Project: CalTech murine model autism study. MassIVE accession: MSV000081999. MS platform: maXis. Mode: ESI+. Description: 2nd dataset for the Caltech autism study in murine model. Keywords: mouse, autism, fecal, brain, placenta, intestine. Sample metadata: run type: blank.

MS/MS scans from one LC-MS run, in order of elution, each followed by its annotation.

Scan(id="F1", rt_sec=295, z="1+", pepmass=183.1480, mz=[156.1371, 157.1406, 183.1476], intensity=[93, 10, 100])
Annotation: C10H19N2O+; most likely C10H18N2O as [M+H]+. No structure assigned.
Assigned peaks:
  156.1371: C9H18NO+ (loss of HCN)
  183.1476: precursor

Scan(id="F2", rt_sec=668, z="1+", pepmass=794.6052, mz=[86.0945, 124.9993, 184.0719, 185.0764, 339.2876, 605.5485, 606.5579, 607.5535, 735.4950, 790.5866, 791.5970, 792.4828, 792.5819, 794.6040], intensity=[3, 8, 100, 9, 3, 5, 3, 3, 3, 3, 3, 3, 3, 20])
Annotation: [M+H]+ of PC O-38:5, C46H84NO7P (rule-based lipid annotation).
Assigned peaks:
  124.9993: C2H6O4P+
  184.0719: C5H15NO4P+
  605.5485: C39H73O4+
  794.6040: precursor

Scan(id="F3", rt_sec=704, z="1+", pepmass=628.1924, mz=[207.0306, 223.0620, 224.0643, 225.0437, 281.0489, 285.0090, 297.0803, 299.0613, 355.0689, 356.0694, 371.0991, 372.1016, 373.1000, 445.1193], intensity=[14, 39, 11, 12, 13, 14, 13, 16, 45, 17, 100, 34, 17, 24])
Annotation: The ion is best explained as C27H34NO16+.
Assigned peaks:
  281.0489: C9H13O10+
  285.0090: C7H9O12+
  297.0803: C10H17O10+
  299.0613: C9H15O11+
  355.0689: C8H19O15+
  445.1193: C15H25O15+

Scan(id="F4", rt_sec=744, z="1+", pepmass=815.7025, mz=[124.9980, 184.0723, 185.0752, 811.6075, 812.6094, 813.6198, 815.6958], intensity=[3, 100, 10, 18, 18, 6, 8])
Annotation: Level 3: SM 42:1;O2 | C47H95N2O6P | [M+H]+.
Assigned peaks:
  184.0723: C5H15NO4P+
  815.6958: precursor

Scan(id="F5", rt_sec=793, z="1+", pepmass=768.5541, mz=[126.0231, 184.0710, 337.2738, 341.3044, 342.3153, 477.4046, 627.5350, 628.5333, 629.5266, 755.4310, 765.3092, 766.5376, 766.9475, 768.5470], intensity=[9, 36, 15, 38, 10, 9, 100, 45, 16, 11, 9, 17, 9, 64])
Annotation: Composition C43H79NO8P+; not identified further.
Assigned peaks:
  337.2738: C21H37O3+
  341.3044: C21H41O3+
  342.3153: C24H40N+
  477.4046: C27H58O4P+
  627.5350: C41H71O4+
  629.5266: C37H74O5P+
  768.5470: precursor
